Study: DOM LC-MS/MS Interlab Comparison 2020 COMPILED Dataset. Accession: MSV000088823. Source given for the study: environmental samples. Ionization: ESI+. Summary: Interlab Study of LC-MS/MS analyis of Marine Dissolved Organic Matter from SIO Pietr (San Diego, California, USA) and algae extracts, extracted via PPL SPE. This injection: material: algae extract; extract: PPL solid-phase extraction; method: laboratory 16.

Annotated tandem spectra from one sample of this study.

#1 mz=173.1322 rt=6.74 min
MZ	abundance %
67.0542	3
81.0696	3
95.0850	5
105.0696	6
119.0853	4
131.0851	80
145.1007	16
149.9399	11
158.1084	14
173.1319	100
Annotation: The ion is C13H17+. (p = 1.00).
Peak formulas, by exact mass: m/z 67.0542 C5H7+; m/z 81.0696 C6H9+ (C7H8 lost); m/z 95.0850 C7H11+ (C6H6 lost); m/z 105.0696 C8H9+ (C5H8 lost); m/z 119.0853 C9H11+ (C4H6 lost); m/z 131.0851 C10H11+ (C3H6 lost); m/z 145.1007 C11H13+ (C2H4 lost); m/z 158.1084 C12H14+•; m/z 173.1319 C13H17+ (precursor)

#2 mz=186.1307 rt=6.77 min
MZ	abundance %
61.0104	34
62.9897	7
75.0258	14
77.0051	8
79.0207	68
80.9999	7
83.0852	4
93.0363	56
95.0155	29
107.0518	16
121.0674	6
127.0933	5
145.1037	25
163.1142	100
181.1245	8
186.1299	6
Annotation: Unassigned.

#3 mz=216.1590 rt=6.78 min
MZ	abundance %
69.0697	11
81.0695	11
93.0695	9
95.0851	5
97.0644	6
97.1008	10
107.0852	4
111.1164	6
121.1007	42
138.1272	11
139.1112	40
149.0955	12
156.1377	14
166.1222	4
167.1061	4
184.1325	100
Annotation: C11H22NO3+; most likely C11H21NO3 as [M+H]+. No structure assigned. (p = 1.00).
Peak formulas, by exact mass: m/z 69.0697 C5H9+; m/z 81.0695 C6H9+; m/z 93.0695 C7H9+; m/z 95.0851 C7H11+; m/z 97.0644 C6H9O+; m/z 97.1008 C7H13+; m/z 107.0852 C8H11+; m/z 111.1164 C8H15+; m/z 121.1007 C9H13+ (C2H9NO3 lost); m/z 138.1272 C9H16N+ (C2H6O3 lost); m/z 139.1112 C9H15O+ (C2H7NO2 lost); m/z 149.0955 C10H13O+ (CH9NO2 lost); m/z 156.1377 C9H18NO+ (C2H4O2 lost); m/z 166.1222 C10H16NO+ (CH6O2 lost); m/z 167.1061 C10H15O2+ (CH7NO lost); m/z 184.1325 C10H18NO2+ (CH4O lost)

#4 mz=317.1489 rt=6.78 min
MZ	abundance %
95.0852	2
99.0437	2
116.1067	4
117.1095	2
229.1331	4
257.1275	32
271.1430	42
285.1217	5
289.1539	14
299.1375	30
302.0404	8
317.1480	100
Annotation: C17H21N2O4+; most likely C17H20N2O4 as [M+H]+. No structure assigned. (p = 0.83).
Peak formulas, by exact mass: m/z 95.0852 C7H11+; m/z 99.0437 C5H7O2+; m/z 116.1067 C6H14NO+; m/z 229.1331 C14H17N2O+ (C3H4O3 lost); m/z 257.1275 C15H17N2O2+ (C2H4O2 lost); m/z 271.1430 C16H19N2O2+ (CH2O2 lost); m/z 285.1217 C16H17N2O3+ (CH4O lost); m/z 289.1539 C16H21N2O3+ (CO lost); m/z 299.1375 C17H19N2O3+ (H2O lost); m/z 317.1480 C17H21N2O4+ (precursor)

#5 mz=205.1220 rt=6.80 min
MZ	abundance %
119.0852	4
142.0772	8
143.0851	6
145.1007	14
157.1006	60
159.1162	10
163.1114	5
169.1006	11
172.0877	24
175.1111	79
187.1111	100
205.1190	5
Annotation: The ion is C13H17O2+. (p = 1.00).
Peak formulas, by exact mass: m/z 119.0852 C9H11+ (C4H6O2 lost); m/z 143.0851 C11H11+ (C2H6O2 lost); m/z 145.1007 C11H13+ (C2H4O2 lost); m/z 157.1006 C12H13+ (CH4O2 lost); m/z 159.1162 C12H15+ (CH2O2 lost); m/z 163.1114 C11H15O+ (C2H2O lost); m/z 169.1006 C13H13+ (2 H2O lost); m/z 172.0877 C12H12O+•; m/z 175.1111 C12H15O+ (CH2O lost); m/z 187.1111 C13H15O+ (H2O lost)

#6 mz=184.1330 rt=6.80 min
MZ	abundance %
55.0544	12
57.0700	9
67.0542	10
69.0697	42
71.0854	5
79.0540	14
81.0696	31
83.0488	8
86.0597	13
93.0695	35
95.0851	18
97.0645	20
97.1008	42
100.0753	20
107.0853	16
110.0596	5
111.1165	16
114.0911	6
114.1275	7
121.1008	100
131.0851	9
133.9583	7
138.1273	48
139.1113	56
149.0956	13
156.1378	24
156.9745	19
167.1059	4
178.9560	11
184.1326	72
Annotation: The ion is C10H18NO2+. (p = 1.00).
Peak formulas, by exact mass: m/z 55.0544 C4H7+; m/z 57.0700 C4H9+; m/z 67.0542 C5H7+; m/z 69.0697 C5H9+; m/z 71.0854 C5H11+; m/z 79.0540 C6H7+; m/z 81.0696 C6H9+; m/z 83.0488 C5H7O+; m/z 86.0597 C4H8NO+ (C6H10O lost); m/z 93.0695 C7H9+ (C3H9NO2 lost); m/z 95.0851 C7H11+ (C3H7NO2 lost); m/z 97.0645 C6H9O+ (C4H9NO lost); m/z 97.1008 C7H13+ (C3H5NO2 lost); m/z 100.0753 C5H10NO+ (C5H8O lost); m/z 107.0853 C8H11+ (C2H7NO2 lost); m/z 110.0596 C6H8NO+ (C4H10O lost); m/z 111.1165 C8H15+ (C2H3NO2 lost); m/z 114.0911 C6H12NO+ (C4H6O lost); m/z 114.1275 C7H16N+ (C3H2O2 lost); m/z 121.1008 C9H13+ (CH5NO2 lost); m/z 131.0851 C10H11+ (2 H2O + NH3 lost); m/z 138.1273 C9H16N+ (CH2O2 lost); m/z 139.1113 C9H15O+ (CH3NO lost); m/z 149.0956 C10H13O+ (H2O + NH3 lost); m/z 156.1378 C9H18NO+ (CO lost); m/z 167.1059 C10H15O2+ (NH3 lost); m/z 184.1326 C10H18NO2+ (precursor)

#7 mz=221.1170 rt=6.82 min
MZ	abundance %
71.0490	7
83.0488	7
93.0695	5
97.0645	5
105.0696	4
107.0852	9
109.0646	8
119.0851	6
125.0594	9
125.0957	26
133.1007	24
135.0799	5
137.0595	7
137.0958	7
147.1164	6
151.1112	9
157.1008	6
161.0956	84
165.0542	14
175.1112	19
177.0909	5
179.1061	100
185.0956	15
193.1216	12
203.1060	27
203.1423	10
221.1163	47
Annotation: The ion is C13H17O3+. (p = 1.00).
Peak formulas, by exact mass: m/z 71.0490 C4H7O+; m/z 83.0488 C5H7O+; m/z 93.0695 C7H9+; m/z 97.0645 C6H9O+; m/z 105.0696 C8H9+; m/z 107.0852 C8H11+; m/z 109.0646 C7H9O+; m/z 119.0851 C9H11+; m/z 125.0594 C7H9O2+ (C6H8O lost); m/z 125.0957 C8H13O+ (C5H4O2 lost); m/z 133.1007 C10H13+ (C3H4O3 lost); m/z 135.0799 C9H11O+ (C4H6O2 lost); m/z 137.0595 C8H9O2+ (C5H8O lost); m/z 137.0958 C9H13O+ (C4H4O2 lost); m/z 147.1164 C11H15+ (C2H2O3 lost); m/z 151.1112 C10H15O+ (C3H2O2 lost); m/z 157.1008 C12H13+ (CH2O2 + H2O lost); m/z 161.0956 C11H13O+ (C2H4O2 lost); m/z 165.0542 C9H9O3+ (C4H8 lost); m/z 175.1112 C12H15O+ (CH2O2 lost); m/z 177.0909 C11H13O2+ (C2H4O lost); m/z 179.1061 C11H15O2+ (C2H2O lost); m/z 185.0956 C13H13O+ (2 H2O lost); m/z 193.1216 C12H17O2+ (CO lost); m/z 203.1060 C13H15O2+ (H2O lost); m/z 221.1163 C13H17O3+ (precursor)

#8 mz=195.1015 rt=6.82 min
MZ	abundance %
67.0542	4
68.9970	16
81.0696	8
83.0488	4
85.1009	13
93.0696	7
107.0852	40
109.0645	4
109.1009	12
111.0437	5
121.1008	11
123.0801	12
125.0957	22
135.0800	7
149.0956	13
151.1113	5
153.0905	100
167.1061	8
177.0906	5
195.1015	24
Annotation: The ion is C11H15O3+. (p = 1.00).
Peak formulas, by exact mass: m/z 67.0542 C5H7+; m/z 68.9970 C3HO2+; m/z 81.0696 C6H9+; m/z 83.0488 C5H7O+; m/z 93.0696 C7H9+; m/z 107.0852 C8H11+ (C3H4O3 lost); m/z 109.0645 C7H9O+ (C4H6O2 lost); m/z 109.1009 C8H13+ (C3H2O3 lost); m/z 111.0437 C6H7O2+ (C5H8O lost); m/z 121.1008 C9H13+ (C2H2O3 lost); m/z 123.0801 C8H11O+ (C3H4O2 lost); m/z 125.0957 C8H13O+ (C3H2O2 lost); m/z 135.0800 C9H11O+ (C2H4O2 lost); m/z 149.0956 C10H13O+ (CH2O2 lost); m/z 151.1113 C10H15O+ (CO2 lost); m/z 153.0905 C9H13O2+ (C2H2O lost); m/z 167.1061 C10H15O2+ (CO lost); m/z 177.0906 C11H13O2+ (H2O lost); m/z 195.1015 C11H15O3+ (precursor)

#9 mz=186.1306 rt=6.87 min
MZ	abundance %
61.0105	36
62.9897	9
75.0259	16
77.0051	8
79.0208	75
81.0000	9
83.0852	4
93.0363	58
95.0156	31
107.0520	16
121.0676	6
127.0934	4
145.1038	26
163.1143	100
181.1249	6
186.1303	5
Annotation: No confident match or formula.

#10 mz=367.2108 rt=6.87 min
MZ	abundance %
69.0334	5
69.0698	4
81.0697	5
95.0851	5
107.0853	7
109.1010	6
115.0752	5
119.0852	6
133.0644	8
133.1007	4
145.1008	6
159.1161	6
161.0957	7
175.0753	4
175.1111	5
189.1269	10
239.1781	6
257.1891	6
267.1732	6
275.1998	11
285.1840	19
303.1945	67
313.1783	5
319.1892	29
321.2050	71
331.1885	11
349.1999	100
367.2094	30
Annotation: C20H31O6+; most likely C20H30O6 as [M+H]+. No structure assigned. (p = 0.91).
Peak formulas, by exact mass: m/z 69.0334 C4H5O+; m/z 69.0698 C5H9+; m/z 81.0697 C6H9+; m/z 95.0851 C7H11+; m/z 107.0853 C8H11+; m/z 109.1010 C8H13+; m/z 115.0752 C6H11O2+; m/z 119.0852 C9H11+; m/z 133.0644 C9H9O+; m/z 133.1007 C10H13+; m/z 145.1008 C11H13+; m/z 159.1161 C12H15+; m/z 161.0957 C11H13O+; m/z 175.0753 C11H11O2+; m/z 175.1111 C12H15O+; m/z 189.1269 C13H17O+; m/z 239.1781 C18H23+; m/z 257.1891 C18H25O+; m/z 267.1732 C19H23O+; m/z 275.1998 C18H27O2+ (C2H4O4 lost); m/z 285.1840 C19H25O2+ (CH6O4 lost); m/z 303.1945 C19H27O3+ (CH2O2 + H2O lost); m/z 313.1783 C20H25O3+ (3 H2O lost); m/z 319.1892 C19H27O4+ (CH4O2 lost); m/z 321.2050 C19H29O4+ (CH2O2 lost); m/z 331.1885 C20H27O4+ (2 H2O lost); m/z 349.1999 C20H29O5+ (H2O lost); m/z 367.2094 C20H31O6+ (precursor)

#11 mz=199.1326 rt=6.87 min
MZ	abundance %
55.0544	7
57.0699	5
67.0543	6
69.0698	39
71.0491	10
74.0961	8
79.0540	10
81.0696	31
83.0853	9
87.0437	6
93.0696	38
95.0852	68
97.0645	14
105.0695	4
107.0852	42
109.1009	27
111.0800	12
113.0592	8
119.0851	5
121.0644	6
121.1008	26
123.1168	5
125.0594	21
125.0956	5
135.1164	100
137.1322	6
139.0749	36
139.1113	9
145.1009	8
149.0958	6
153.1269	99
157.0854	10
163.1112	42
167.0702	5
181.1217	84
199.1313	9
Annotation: The ion is C11H19O3+. (p = 1.00).
Peak formulas, by exact mass: m/z 55.0544 C4H7+; m/z 57.0699 C4H9+; m/z 67.0543 C5H7+; m/z 69.0698 C5H9+; m/z 71.0491 C4H7O+; m/z 79.0540 C6H7+; m/z 81.0696 C6H9+; m/z 83.0853 C6H11+; m/z 87.0437 C4H7O2+; m/z 93.0696 C7H9+; m/z 95.0852 C7H11+; m/z 97.0645 C6H9O+; m/z 105.0695 C8H9+ (C3H10O3 lost); m/z 107.0852 C8H11+ (C3H8O3 lost); m/z 109.1009 C8H13+ (C3H6O3 lost); m/z 111.0800 C7H11O+ (C4H8O2 lost); m/z 113.0592 C6H9O2+ (C5H10O lost); m/z 119.0851 C9H11+ (C2H8O3 lost); m/z 121.0644 C8H9O+ (C3H10O2 lost); m/z 121.1008 C9H13+ (C2H6O3 lost); m/z 123.1168 C9H15+ (C2H4O3 lost); m/z 125.0594 C7H9O2+ (C4H10O lost); m/z 125.0956 C8H13O+ (C3H6O2 lost); m/z 135.1164 C10H15+ (CH2O2 + H2O lost); m/z 137.1322 C10H17+ (CH2O3 lost); m/z 139.0749 C8H11O2+ (C3H8O lost); m/z 139.1113 C9H15O+ (C2H4O2 lost); m/z 145.1009 C11H13+ (3 H2O lost); m/z 149.0958 C10H13O+ (CH6O2 lost); m/z 153.1269 C10H17O+ (CH2O2 lost); m/z 157.0854 C8H13O3+ (C3H6 lost); m/z 163.1112 C11H15O+ (2 H2O lost); m/z 181.1217 C11H17O2+ (H2O lost); m/z 199.1313 C11H19O3+ (precursor)

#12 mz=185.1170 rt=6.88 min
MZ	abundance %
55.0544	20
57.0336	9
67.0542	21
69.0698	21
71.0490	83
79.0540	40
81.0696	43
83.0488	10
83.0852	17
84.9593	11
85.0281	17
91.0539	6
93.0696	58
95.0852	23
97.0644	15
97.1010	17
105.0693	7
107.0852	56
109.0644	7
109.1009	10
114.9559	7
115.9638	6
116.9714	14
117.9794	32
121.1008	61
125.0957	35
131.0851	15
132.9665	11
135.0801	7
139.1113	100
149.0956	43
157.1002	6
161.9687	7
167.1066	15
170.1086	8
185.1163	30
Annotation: C10H17O3+; most likely C10H16O3 as [M+H]+. No structure assigned. (p = 0.74).
Peak formulas, by exact mass: m/z 55.0544 C4H7+; m/z 57.0336 C3H5O+; m/z 67.0542 C5H7+; m/z 69.0698 C5H9+; m/z 71.0490 C4H7O+; m/z 79.0540 C6H7+; m/z 81.0696 C6H9+; m/z 83.0488 C5H7O+; m/z 83.0852 C6H11+; m/z 85.0281 C4H5O2+; m/z 91.0539 C7H7+ (C3H10O3 lost); m/z 93.0696 C7H9+ (C3H8O3 lost); m/z 95.0852 C7H11+ (C3H6O3 lost); m/z 97.0644 C6H9O+ (C4H8O2 lost); m/z 97.1010 C7H13+ (C3H4O3 lost); m/z 105.0693 C8H9+ (C2H8O3 lost); m/z 107.0852 C8H11+ (C2H6O3 lost); m/z 109.0644 C7H9O+ (C3H8O2 lost); m/z 109.1009 C8H13+ (C2H4O3 lost); m/z 121.1008 C9H13+ (CH2O2 + H2O lost); m/z 125.0957 C8H13O+ (C2H4O2 lost); m/z 131.0851 C10H11+ (3 H2O lost); m/z 135.0801 C9H11O+ (CH6O2 lost); m/z 139.1113 C9H15O+ (CH2O2 lost); m/z 149.0956 C10H13O+ (2 H2O lost); m/z 167.1066 C10H15O2+ (H2O lost); m/z 185.1163 C10H17O3+ (precursor)

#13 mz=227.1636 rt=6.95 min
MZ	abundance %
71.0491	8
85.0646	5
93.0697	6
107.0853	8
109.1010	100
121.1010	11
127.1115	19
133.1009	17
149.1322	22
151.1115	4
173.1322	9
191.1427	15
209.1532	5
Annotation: C13H23O3+; most likely C13H22O3 as [M+H]+. No structure assigned. (p = 0.92).
Peak formulas, by exact mass: m/z 71.0491 C4H7O+; m/z 85.0646 C5H9O+; m/z 93.0697 C7H9+; m/z 107.0853 C8H11+; m/z 109.1010 C8H13+; m/z 121.1010 C9H13+; m/z 127.1115 C8H15O+; m/z 133.1009 C10H13+ (C3H10O3 lost); m/z 149.1322 C11H17+ (C2H6O3 lost); m/z 151.1115 C10H15O+ (C3H8O2 lost); m/z 173.1322 C13H17+ (3 H2O lost); m/z 191.1427 C13H19O+ (2 H2O lost); m/z 209.1532 C13H21O2+ (H2O lost)

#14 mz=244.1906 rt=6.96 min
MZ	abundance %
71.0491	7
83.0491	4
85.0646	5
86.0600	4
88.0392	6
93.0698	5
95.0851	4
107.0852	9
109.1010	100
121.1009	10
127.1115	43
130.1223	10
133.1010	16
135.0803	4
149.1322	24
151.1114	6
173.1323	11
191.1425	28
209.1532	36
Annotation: C13H26NO3+; most likely C13H22O3 as [M+NH4]+. No structure assigned. (p = 0.97).
Peak formulas, by exact mass: m/z 71.0491 C4H7O+; m/z 83.0491 C5H7O+; m/z 85.0646 C5H9O+; m/z 93.0698 C7H9+; m/z 95.0851 C7H11+; m/z 107.0852 C8H11+; m/z 109.1010 C8H13+; m/z 121.1009 C9H13+; m/z 127.1115 C8H15O+; m/z 133.1010 C10H13+; m/z 149.1322 C11H17+ (C2H9NO3 lost); m/z 151.1114 C10H15O+ (C3H11NO2 lost); m/z 173.1323 C13H17+ (H9NO3 lost); m/z 191.1425 C13H19O+ (2 H2O + NH3 lost); m/z 209.1532 C13H21O2+ (H2O + NH3 lost)

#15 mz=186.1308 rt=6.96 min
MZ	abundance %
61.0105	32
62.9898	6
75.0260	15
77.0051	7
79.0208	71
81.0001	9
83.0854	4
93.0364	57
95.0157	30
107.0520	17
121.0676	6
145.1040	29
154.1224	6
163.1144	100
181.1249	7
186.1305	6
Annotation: No confident match or formula.

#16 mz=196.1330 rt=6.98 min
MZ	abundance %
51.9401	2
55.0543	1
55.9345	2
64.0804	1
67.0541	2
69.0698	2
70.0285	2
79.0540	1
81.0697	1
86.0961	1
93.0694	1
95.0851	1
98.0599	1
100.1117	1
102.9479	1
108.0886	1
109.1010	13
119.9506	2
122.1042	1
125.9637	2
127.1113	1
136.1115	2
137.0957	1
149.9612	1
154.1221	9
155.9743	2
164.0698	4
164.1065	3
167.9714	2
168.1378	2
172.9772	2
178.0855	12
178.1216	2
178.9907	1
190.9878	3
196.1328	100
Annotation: The ion is C11H18NO2+. (p = 0.99).
Peak formulas, by exact mass: m/z 55.0543 C4H7+; m/z 67.0541 C5H7+; m/z 69.0698 C5H9+; m/z 70.0285 C3H4NO+; m/z 79.0540 C6H7+; m/z 81.0697 C6H9+; m/z 86.0961 C5H12N+; m/z 93.0694 C7H9+; m/z 95.0851 C7H11+; m/z 98.0599 C5H8NO+ (C6H10O lost); m/z 100.1117 C6H14N+ (C5H4O2 lost); m/z 109.1010 C8H13+ (C3H5NO2 lost); m/z 127.1113 C8H15O+ (C3H3NO lost); m/z 136.1115 C9H14N+ (C2H4O2 lost); m/z 137.0957 C9H13O+ (C2H5NO lost); m/z 154.1221 C9H16NO+ (C2H2O lost); m/z 164.1065 C10H14NO+ (CH4O lost); m/z 168.1378 C10H18NO+ (CO lost); m/z 178.1216 C11H16NO+ (H2O lost); m/z 196.1328 C11H18NO2+ (precursor)

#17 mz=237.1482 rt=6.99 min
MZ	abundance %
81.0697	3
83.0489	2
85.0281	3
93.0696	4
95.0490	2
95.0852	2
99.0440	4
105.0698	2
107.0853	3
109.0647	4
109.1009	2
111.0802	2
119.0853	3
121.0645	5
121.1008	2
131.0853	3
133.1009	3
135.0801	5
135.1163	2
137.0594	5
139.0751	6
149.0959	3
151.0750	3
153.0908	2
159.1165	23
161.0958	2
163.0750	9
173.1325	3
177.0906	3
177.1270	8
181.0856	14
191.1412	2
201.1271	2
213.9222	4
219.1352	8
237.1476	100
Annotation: C14H21O3+; most likely C14H20O3 as [M+H]+. No structure assigned. (p = 0.90).
Peak formulas, by exact mass: m/z 81.0697 C6H9+; m/z 83.0489 C5H7O+; m/z 85.0281 C4H5O2+; m/z 93.0696 C7H9+; m/z 95.0490 C6H7O+; m/z 95.0852 C7H11+; m/z 99.0440 C5H7O2+; m/z 105.0698 C8H9+; m/z 107.0853 C8H11+; m/z 109.0647 C7H9O+; m/z 109.1009 C8H13+; m/z 111.0802 C7H11O+; m/z 119.0853 C9H11+; m/z 121.0645 C8H9O+; m/z 121.1008 C9H13+; m/z 131.0853 C10H11+; m/z 133.1009 C10H13+; m/z 135.0801 C9H11O+; m/z 135.1163 C10H15+; m/z 137.0594 C8H9O2+; m/z 139.0751 C8H11O2+ (C6H10O lost); m/z 149.0959 C10H13O+ (C4H8O2 lost); m/z 151.0750 C9H11O2+ (C5H10O lost); m/z 153.0908 C9H13O2+ (C5H8O lost); m/z 159.1165 C12H15+ (C2H6O3 lost); m/z 161.0958 C11H13O+ (C3H8O2 lost); m/z 163.0750 C10H11O2+ (C4H10O lost); m/z 173.1325 C13H17+ (CH2O2 + H2O lost); m/z 177.0906 C11H13O2+ (C3H8O lost); m/z 177.1270 C12H17O+ (C2H4O2 lost); m/z 181.0856 C10H13O3+ (C4H8 lost); m/z 201.1271 C14H17O+ (2 H2O lost); m/z 237.1476 C14H21O3+ (precursor)

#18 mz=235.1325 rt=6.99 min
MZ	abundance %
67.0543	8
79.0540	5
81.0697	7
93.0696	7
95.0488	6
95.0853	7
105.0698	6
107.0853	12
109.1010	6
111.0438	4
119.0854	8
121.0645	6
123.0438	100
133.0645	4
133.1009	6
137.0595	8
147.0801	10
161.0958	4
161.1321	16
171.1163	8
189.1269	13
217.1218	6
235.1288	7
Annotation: The ion is C14H19O3+. (p = 1.00).
Peak formulas, by exact mass: m/z 67.0543 C5H7+; m/z 79.0540 C6H7+; m/z 81.0697 C6H9+; m/z 93.0696 C7H9+; m/z 95.0488 C6H7O+; m/z 95.0853 C7H11+; m/z 105.0698 C8H9+; m/z 107.0853 C8H11+; m/z 109.1010 C8H13+; m/z 111.0438 C6H7O2+; m/z 119.0854 C9H11+; m/z 121.0645 C8H9O+; m/z 123.0438 C7H7O2+; m/z 133.0645 C9H9O+; m/z 133.1009 C10H13+; m/z 137.0595 C8H9O2+ (C6H10O lost); m/z 147.0801 C10H11O+ (C4H8O2 lost); m/z 161.0958 C11H13O+ (C3H6O2 lost); m/z 161.1321 C12H17+ (C2H2O3 lost); m/z 171.1163 C13H15+ (CH2O2 + H2O lost); m/z 189.1269 C13H17O+ (CH2O2 lost); m/z 217.1218 C14H17O2+ (H2O lost)
